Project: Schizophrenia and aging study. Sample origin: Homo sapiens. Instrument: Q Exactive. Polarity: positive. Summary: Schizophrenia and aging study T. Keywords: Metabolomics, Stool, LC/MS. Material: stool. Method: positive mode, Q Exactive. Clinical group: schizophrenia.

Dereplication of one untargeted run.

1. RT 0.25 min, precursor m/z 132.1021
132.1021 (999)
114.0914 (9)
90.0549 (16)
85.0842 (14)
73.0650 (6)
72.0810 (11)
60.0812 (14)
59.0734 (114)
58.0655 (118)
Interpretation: The ion is C6H14NO2+. Class: Organonitrogen compounds. Estimated probability 1.00.
Annotated peaks: 58.0655 C3H8N+ (loss of C3H6O2) | 60.0812 C3H10N+ (loss of C3H4O2) | 72.0810 C4H10N+ (loss of C2H4O2) | 73.0650 C4H9O+ (loss of C2H5NO) | 90.0549 C3H8NO2+ (loss of C3H6) | 114.0914 C6H12NO+ (loss of H2O) | 132.1021 C6H14NO2+ precursor

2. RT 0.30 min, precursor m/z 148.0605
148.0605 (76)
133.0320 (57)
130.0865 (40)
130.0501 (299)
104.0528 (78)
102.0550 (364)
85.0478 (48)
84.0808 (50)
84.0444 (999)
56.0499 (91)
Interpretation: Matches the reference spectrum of glutamic acid. Formula C5H9NO4, ion [M+H]+, structure NC(CCC(=O)O)C(=O)O.
Annotated peaks: 56.0499 C3H6N+ (loss of C2H4O4) | 84.0444 C4H6NO+ (loss of CH2O2 + H2O) | 102.0550 C4H8NO2+ (loss of CH2O2) | 130.0501 C5H8NO3+ (loss of H2O) | 148.0605 C5H10NO4+ precursor

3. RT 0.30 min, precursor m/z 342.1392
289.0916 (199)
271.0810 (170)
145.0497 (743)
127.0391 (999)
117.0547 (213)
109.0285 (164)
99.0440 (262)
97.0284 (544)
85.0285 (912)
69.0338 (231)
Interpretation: Likely formula C12H20O10 ([M+NH4]+, ion C12H24NO10+). Estimated probability 0.97.
Annotated peaks: 69.0338 C4H5O+ | 85.0285 C4H5O2+ | 97.0284 C5H5O2+ | 99.0440 C5H7O2+ | 109.0285 C6H5O2+ | 117.0547 C5H9O3+ | 127.0391 C6H7O3+ | 145.0497 C6H9O4+ | 271.0810 C12H15O7+ (loss of H9NO3) | 289.0916 C12H17O8+ (loss of 2 H2O + NH3)

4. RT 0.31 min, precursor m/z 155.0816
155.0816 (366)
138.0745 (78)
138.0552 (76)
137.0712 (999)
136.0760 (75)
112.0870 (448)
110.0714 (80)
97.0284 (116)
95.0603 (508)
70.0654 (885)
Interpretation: Likely formula C7H10N2O2 ([M+H]+, ion C7H11N2O2+). Estimated probability 0.84.
Annotated peaks: 70.0654 C4H8N+ (loss of C3H3NO2) | 95.0603 C5H7N2+ (loss of C2H4O2) | 97.0284 C5H5O2+ (loss of C2H6N2) | 137.0712 C7H9N2O+ (loss of H2O) | 138.0552 C7H8NO2+ (loss of NH3) | 155.0816 C7H11N2O2+ precursor

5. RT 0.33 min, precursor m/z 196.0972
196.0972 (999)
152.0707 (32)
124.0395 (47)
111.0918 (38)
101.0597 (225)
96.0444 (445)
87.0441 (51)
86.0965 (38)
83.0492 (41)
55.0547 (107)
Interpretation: The ion is C10H14NO3+. Estimated probability 0.99.
Annotated peaks: 55.0547 C4H7+ | 83.0492 C5H7O+ | 87.0441 C4H7O2+ | 96.0444 C5H6NO+ | 101.0597 C5H9O2+ (loss of C5H5NO) | 124.0395 C6H6NO2+ (loss of C4H8O) | 152.0707 C8H10NO2+ (loss of C2H4O) | 196.0972 C10H14NO3+ precursor
Chance of each structure for C10H13NO3 [M+H]+: 14% 5-(4-oxo-1-pyridinyl)pentanoic acid, O=C(O)CCCCn1ccc(=O)cc1 | 3% O=C([O-])CCCC[n+]1cccc(O)c1 (in silico) | 83% none of these

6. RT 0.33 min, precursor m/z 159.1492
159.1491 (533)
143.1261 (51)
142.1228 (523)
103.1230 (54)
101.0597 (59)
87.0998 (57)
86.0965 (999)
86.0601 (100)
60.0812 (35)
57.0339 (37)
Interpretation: [M+H]+ of C3:0 Cadaverine (C8H18N2O); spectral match. CCC(=O)NCCCCCN.
Annotated peaks: 57.0339 C3H5O+ | 60.0812 C3H10N+ (loss of C5H9NO) | 86.0601 C4H8NO+ (loss of C4H11N) | 86.0965 C5H12N+ (loss of C3H7NO) | 103.1230 C5H15N2+ (loss of C3H4O) | 142.1228 C8H16NO+ (loss of NH3) | 159.1491 C8H19N2O+ precursor

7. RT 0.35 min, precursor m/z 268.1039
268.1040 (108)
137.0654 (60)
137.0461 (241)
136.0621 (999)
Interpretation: Adenosine, Nc1ncnc2c1ncn2C1OC(CO)C(O)C1O; C10H13N5O4, [M+H]+. No standard was run. Class: Purine nucleosides. Estimated probability 0.92.
Annotated peaks: 136.0621 C5H6N5+ protonated adenine | 137.0461 C5H5N4O+ | 268.1040 C10H14N5O4+ precursor
Chance of each structure for C10H13N5O4 [M+H]+: 92% Adenosine, Nc1ncnc2c1ncn2C1OC(CO)C(O)C1O | 8% none of these

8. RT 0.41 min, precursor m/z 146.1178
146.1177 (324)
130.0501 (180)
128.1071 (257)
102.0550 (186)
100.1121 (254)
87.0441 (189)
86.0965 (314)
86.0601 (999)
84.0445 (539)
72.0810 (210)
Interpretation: The ion is C7H16NO2+. Estimated probability 0.99.
Annotated peaks: 72.0810 C4H10N+ (loss of C3H6O2) | 84.0445 C4H6NO+ (loss of C3H10O) | 86.0601 C4H8NO+ (loss of C3H8O) | 86.0965 C5H12N+ (loss of C2H4O2) | 87.0441 C4H7O2+ (loss of C3H9N) | 100.1121 C6H14N+ (loss of CH2O2) | 102.0550 C4H8NO2+ (loss of C3H8) | 128.1071 C7H14NO+ (loss of H2O) | 146.1177 C7H16NO2+ precursor

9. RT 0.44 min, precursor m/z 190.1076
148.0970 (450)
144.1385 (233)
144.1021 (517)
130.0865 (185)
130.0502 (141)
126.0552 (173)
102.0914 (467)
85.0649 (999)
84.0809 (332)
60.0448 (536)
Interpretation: The ion is C8H16NO4+. Class: Carboxylic acids and derivatives. Estimated probability 1.00.
Annotated peaks: 60.0448 C2H6NO+ | 84.0809 C5H10N+ | 85.0649 C5H9O+ | 102.0914 C5H12NO+ (loss of C3H4O3) | 126.0552 C6H8NO2+ (loss of C2H8O2) | 130.0502 C5H8NO3+ (loss of C3H8O) | 130.0865 C6H12NO2+ (loss of C2H4O2) | 144.1021 C7H14NO2+ (loss of CH2O2) | 148.0970 C6H14NO3+ (loss of C2H2O)

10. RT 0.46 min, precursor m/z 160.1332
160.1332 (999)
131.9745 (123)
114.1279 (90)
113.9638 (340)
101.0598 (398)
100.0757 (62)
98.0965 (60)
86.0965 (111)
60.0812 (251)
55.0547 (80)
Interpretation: The ion is C8H18NO2+. Estimated probability 0.99.
Annotated peaks: 55.0547 C4H7+ | 60.0812 C3H10N+ | 86.0965 C5H12N+ (loss of C3H6O2) | 98.0965 C6H12N+ (loss of C2H6O2) | 100.0757 C5H10NO+ (loss of C3H8O) | 101.0598 C5H9O2+ (loss of C3H9N) | 114.1279 C7H16N+ (loss of CH2O2) | 160.1332 C8H18NO2+ precursor

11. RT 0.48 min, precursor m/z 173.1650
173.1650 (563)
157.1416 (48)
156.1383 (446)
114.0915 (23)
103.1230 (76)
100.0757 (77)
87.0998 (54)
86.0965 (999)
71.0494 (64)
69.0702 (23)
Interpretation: Likely formula C9H20N2O ([M+H]+, ion C9H21N2O+). Class: Carboximidic acids and derivatives. Estimated probability 0.99.
Annotated peaks: 71.0494 C4H7O+ | 86.0965 C5H12N+ (loss of C4H9NO) | 100.0757 C5H10NO+ (loss of C4H11N) | 103.1230 C5H15N2+ (loss of C4H6O) | 156.1383 C9H18NO+ (loss of NH3) | 173.1650 C9H21N2O+ precursor
Chance of each structure for C9H20N2O [M+H]+: 11% N-(5-aminopentyl)butanamide, CCCC(=O)NCCCCCN (in silico) | 5% N-(5-aminopentyl)-2-methylpropanamide, CC(C)C(=O)NCCCCCN | 84% none of these

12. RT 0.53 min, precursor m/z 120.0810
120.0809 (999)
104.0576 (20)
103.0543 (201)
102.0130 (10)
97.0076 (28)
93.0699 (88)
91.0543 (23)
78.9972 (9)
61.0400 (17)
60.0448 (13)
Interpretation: The ion is C8H10N+. Estimated probability 1.00.
Annotated peaks: 91.0543 C7H7+ (loss of CH3N) | 93.0699 C7H9+ (loss of HCN) | 103.0543 C8H7+ (loss of NH3) | 120.0809 C8H10N+ precursor

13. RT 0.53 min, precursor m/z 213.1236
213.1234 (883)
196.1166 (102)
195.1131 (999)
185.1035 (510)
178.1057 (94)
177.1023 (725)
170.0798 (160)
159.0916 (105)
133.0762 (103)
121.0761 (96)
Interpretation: Likely formula C10H16N2O3 ([M+H]+, ion C10H17N2O3+). Estimated probability 0.98.
Annotated peaks: 121.0761 C7H9N2+ (loss of C3H8O3) | 133.0762 C8H9N2+ (loss of C2H8O3) | 159.0916 C10H11N2+ (loss of 3 H2O) | 177.1023 C10H13N2O+ (loss of 2 H2O) | 195.1131 C10H15N2O2+ (loss of H2O) | 213.1234 C10H17N2O3+ precursor
Chance of each structure for C10H16N2O3 [M+H]+: 16% OCCc1cnc(CCO)c(CCO)n1 (in silico) | 84% none of these

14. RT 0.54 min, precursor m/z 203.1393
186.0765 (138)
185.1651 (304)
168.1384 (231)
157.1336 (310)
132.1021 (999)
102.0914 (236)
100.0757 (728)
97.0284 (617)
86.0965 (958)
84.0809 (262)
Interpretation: Likely formula C9H18N2O3 ([M+H]+, ion C9H19N2O3+). Estimated probability 1.00.
Annotated peaks: 84.0809 C5H10N+ | 86.0965 C5H12N+ | 97.0284 C5H5O2+ | 100.0757 C5H10NO+ | 102.0914 C5H12NO+ | 132.1021 C6H14NO2+ (loss of C3H5NO) | 157.1336 C8H17N2O+ (loss of CH2O2)
Chance of each structure for C9H18N2O3 [M+H]+: 27% Ala-Leu, CC(C)CC(NC(=O)C(C)N)C(=O)O | 9% Ala-Ile, CCC(C)C(NC(=O)C(C)N)C(=O)O | 64% none of these

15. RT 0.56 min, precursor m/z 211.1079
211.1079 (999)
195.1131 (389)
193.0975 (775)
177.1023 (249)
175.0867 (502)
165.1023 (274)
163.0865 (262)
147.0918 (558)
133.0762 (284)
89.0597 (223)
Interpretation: Likely formula C10H14N2O3 ([M+H]+, ion C10H15N2O3+). Estimated probability 0.77.
Annotated peaks: 89.0597 C4H9O2+ | 133.0762 C8H9N2+ (loss of C2H6O3) | 147.0918 C9H11N2+ (loss of CH2O2 + H2O) | 163.0865 C9H11N2O+ (loss of CH4O2) | 165.1023 C9H13N2O+ (loss of CH2O2) | 175.0867 C10H11N2O+ (loss of 2 H2O) | 193.0975 C10H13N2O2+ (loss of H2O) | 211.1079 C10H15N2O3+ precursor

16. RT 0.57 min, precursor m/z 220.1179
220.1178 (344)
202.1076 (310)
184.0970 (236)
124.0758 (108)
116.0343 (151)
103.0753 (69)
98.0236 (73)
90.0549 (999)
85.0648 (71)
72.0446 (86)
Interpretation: Level 2: pantothenic acid | C9H17NO5 | [M+H]+ | OC(C(=O)NCCC(=O)O)C(C)(C)CO.
Annotated peaks: 72.0446 C3H6NO+ | 85.0648 C5H9O+ | 90.0549 C3H8NO2+ | 98.0236 C4H4NO2+ | 103.0753 C5H11O2+ | 116.0343 C4H6NO3+ | 124.0758 C7H10NO+ (loss of C2H8O4) | 184.0970 C9H14NO3+ (loss of 2 H2O) | 202.1076 C9H16NO4+ (loss of H2O) | 220.1178 C9H18NO5+ precursor

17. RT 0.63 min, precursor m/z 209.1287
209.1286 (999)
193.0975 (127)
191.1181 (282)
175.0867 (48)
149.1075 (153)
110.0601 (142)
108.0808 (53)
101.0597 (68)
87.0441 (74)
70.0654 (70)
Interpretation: Ion formula probably C11H17N2O2+. Estimated probability 0.78.
Annotated peaks: 70.0654 C4H8N+ | 87.0441 C4H7O2+ | 101.0597 C5H9O2+ | 108.0808 C7H10N+ | 110.0601 C6H8NO+ (loss of C5H9NO) | 149.1075 C9H13N2+ (loss of C2H4O2) | 175.0867 C10H11N2O+ (loss of CH6O) | 191.1181 C11H15N2O+ (loss of H2O) | 193.0975 C10H13N2O2+ (loss of CH4) | 209.1286 C11H17N2O2+ precursor

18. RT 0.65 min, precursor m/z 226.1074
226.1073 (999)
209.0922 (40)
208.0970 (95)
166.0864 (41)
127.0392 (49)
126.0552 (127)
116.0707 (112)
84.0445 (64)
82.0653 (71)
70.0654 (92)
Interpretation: Likely formula C11H15NO4 ([M+H]+, ion C11H16NO4+). Estimated probability 0.75.
Annotated peaks: 70.0654 C4H8N+ | 82.0653 C5H8N+ | 84.0445 C4H6NO+ | 116.0707 C5H10NO2+ | 126.0552 C6H8NO2+ | 127.0392 C6H7O3+ (loss of C5H9NO) | 166.0864 C9H12NO2+ (loss of C2H4O2) | 208.0970 C11H14NO3+ (loss of H2O) | 226.1073 C11H16NO4+ precursor

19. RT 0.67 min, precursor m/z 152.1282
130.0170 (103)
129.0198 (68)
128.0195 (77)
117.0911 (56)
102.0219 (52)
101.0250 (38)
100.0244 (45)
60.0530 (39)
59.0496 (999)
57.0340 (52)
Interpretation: Likely formula C6H14O3 ([M+NH4]+, ion C6H18NO3+). Class: Organooxygen compounds. Estimated probability 0.97.
Annotated peaks: 57.0340 C3H5O+ (loss of C3H13NO2) | 59.0496 C3H7O+ (loss of C3H11NO2) | 117.0911 C6H13O2+ (loss of H2O + NH3)
Chance of each structure for C6H14O3 [M+NH4]+: 12% poly(propylene glycol) macromolecule, CC(O)COC(C)CO | 7% 1,1'-oxydi-2-propanol, CC(O)COCC(C)O | 81% none of these

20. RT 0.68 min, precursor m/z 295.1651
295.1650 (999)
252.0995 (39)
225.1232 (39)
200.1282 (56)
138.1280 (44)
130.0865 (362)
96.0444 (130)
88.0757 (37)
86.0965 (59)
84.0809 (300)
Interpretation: The ion is C15H23N2O4+. Class: Carboxylic acids and derivatives. Estimated probability 0.92.
Annotated peaks: 84.0809 C5H10N+ | 86.0965 C5H12N+ | 88.0757 C4H10NO+ | 96.0444 C5H6NO+ | 130.0865 C6H12NO2+ | 138.1280 C9H16N+ | 200.1282 C10H18NO3+ (loss of C5H5NO) | 225.1232 C11H17N2O3+ (loss of C4H6O) | 295.1650 C15H23N2O4+ precursor

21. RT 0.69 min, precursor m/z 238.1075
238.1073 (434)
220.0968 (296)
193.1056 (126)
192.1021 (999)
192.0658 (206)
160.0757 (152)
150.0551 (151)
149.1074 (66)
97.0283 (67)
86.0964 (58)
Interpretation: Likely formula C12H15NO4 ([M+H]+, ion C12H16NO4+). Class: Carboxylic acids and derivatives. Estimated probability 0.93.
Annotated peaks: 86.0964 C5H12N+ | 97.0283 C5H5O2+ | 150.0551 C8H8NO2+ (loss of C4H8O2) | 160.0757 C10H10NO+ (loss of C2H6O3) | 192.0658 C10H10NO3+ (loss of C2H6O) | 192.1021 C11H14NO2+ (loss of CH2O2) | 220.0968 C12H14NO3+ (loss of H2O) | 238.1073 C12H16NO4+ precursor

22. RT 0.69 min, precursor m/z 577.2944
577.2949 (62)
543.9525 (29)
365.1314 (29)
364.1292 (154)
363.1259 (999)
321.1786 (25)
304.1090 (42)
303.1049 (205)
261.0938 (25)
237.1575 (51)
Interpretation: Unassigned.

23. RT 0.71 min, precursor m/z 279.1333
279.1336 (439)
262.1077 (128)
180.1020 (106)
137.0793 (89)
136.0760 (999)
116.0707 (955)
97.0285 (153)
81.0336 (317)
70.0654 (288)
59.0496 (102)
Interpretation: [M+H]+ of C14H18N2O4. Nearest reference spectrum tyrosyl-proline, NC(Cc1ccc(O)cc1)C(=O)N1CCCC1C(=O)O; the fit is partial, so an isomer is as likely. Compound class: Carboxylic acids and derivatives.
Annotated peaks: 70.0654 C4H8N+ | 116.0707 C5H10NO2+ | 136.0760 C8H10NO+ | 262.1077 C14H16NO4+ (loss of NH3) | 279.1336 C14H19N2O4+ precursor

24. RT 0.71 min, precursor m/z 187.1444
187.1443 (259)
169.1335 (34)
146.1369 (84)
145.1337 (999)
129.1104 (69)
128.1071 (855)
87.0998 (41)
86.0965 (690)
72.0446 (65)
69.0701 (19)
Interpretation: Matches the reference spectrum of N-(5-acetamidopentyl)acetamide. Formula C9H18N2O2, ion [M+H]+, structure CC(=O)NCCCCCNC(C)=O. Belongs to Organic acids and derivatives > Carboxylic acids and derivatives.
Annotated peaks: 69.0701 C5H9+ | 72.0446 C3H6NO+ | 86.0965 C5H12N+ | 128.1071 C7H14NO+ (loss of C2H5NO) | 145.1337 C7H17N2O+ (loss of C2H2O) | 169.1335 C9H17N2O+ (loss of H2O) | 187.1443 C9H19N2O2+ precursor

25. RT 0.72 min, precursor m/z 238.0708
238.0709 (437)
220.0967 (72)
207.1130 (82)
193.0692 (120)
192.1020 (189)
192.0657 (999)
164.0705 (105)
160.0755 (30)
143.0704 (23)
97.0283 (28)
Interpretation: Likely formula C11H11NO5 ([M+H]+, ion C11H12NO5+). Estimated probability 0.95.
Annotated peaks: 164.0705 C9H10NO2+ (loss of C2H2O3) | 192.0657 C10H10NO3+ (loss of CH2O2) | 238.0709 C11H12NO5+ precursor

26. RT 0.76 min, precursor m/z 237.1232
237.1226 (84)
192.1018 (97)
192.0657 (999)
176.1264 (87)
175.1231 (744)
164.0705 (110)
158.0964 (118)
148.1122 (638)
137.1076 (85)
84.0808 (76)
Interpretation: The ion is C12H17N2O3+. Estimated probability 0.98.
Annotated peaks: 84.0808 C5H10N+ | 137.1076 C8H13N2+ | 148.1122 C10H14N+ (loss of C2H3NO3) | 158.0964 C11H12N+ (loss of CH5NO3) | 164.0705 C9H10NO2+ (loss of C3H7NO) | 175.1231 C11H15N2+ (loss of CH2O3) | 192.0657 C10H10NO3+ (loss of C2H7N) | 192.1018 C11H14NO2+ (loss of CH3NO) | 237.1226 C12H17N2O3+ precursor
Chance of each structure for C12H18N2O4 [M+H-H2O]+: 15% pyrraline, NC(CCCCn1c(C=O)ccc1CO)C(=O)O | 85% none of these

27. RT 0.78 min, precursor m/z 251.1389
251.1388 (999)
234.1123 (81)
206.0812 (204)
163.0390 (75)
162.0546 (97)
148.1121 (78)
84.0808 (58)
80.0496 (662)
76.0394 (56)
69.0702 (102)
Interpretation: The ion is C13H19N2O3+. Estimated probability 0.93.
Annotated peaks: 69.0702 C5H9+ | 76.0394 C2H6NO2+ | 80.0496 C5H6N+ | 84.0808 C5H10N+ | 148.1121 C10H14N+ | 162.0546 C9H8NO2+ (loss of C4H11NO) | 163.0390 C9H7O3+ (loss of C4H12N2) | 206.0812 C11H12NO3+ (loss of C2H7N) | 234.1123 C13H16NO3+ (loss of NH3) | 251.1388 C13H19N2O3+ precursor

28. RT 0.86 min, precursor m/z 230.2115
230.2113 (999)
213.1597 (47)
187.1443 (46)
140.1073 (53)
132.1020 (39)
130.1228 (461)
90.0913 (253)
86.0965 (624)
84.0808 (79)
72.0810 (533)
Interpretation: Likely formula C13H27NO2 ([M+H]+, ion C13H28NO2+). Estimated probability 0.91.
Annotated peaks: 72.0810 C4H10N+ | 84.0808 C5H10N+ | 86.0965 C5H12N+ | 90.0913 C4H12NO+ | 130.1228 C7H16NO+ | 132.1020 C6H14NO2+ (loss of C7H14) | 230.2113 C13H28NO2+ precursor
Chance of each structure for C13H27NO2 [M+H]+: 6% 1-(2-hydroxybutyl)-2,2,6,6-tetramethylpiperidin-4-ol, CCC(O)CN1C(C)(C)CC(O)CC1(C)C | 4% CC(C)(O)CN1C(C)(C)CC(O)CC1(C)C | 90% none of these

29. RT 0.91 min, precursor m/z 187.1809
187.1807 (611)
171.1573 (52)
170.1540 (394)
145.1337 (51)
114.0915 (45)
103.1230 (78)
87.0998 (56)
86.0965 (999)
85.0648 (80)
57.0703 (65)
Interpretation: Likely formula C10H22N2O ([M+H]+, ion C10H23N2O+). Class: Carboximidic acids and derivatives. Estimated probability 0.98.
Annotated peaks: 57.0703 C4H9+ | 85.0648 C5H9O+ | 86.0965 C5H12N+ | 103.1230 C5H15N2+ (loss of C5H8O) | 114.0915 C6H12NO+ (loss of C4H11N) | 145.1337 C7H17N2O+ (loss of C3H6) | 170.1540 C10H20NO+ (loss of NH3) | 187.1807 C10H23N2O+ precursor

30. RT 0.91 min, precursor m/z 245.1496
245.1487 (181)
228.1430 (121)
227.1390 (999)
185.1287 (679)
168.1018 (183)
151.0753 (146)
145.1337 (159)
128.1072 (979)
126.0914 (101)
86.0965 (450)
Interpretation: Likely formula C11H20N2O4 ([M+H]+, ion C11H21N2O4+). Class: Fatty Acyls. Estimated probability 0.97.
Annotated peaks: 86.0965 C5H12N+ | 126.0914 C7H12NO+ | 128.1072 C7H14NO+ | 145.1337 C7H17N2O+ | 151.0753 C9H11O2+ (loss of C2H10N2O2) | 168.1018 C9H14NO2+ (loss of C2H7NO2) | 185.1287 C9H17N2O2+ (loss of C2H4O2) | 227.1390 C11H19N2O3+ (loss of H2O) | 245.1487 C11H21N2O4+ precursor
Chance of each structure for C11H20N2O4 [M+H]+: 22% CC(=O)NCCCCCNC(=O)CCC(=O)O (in silico) | 78% none of these
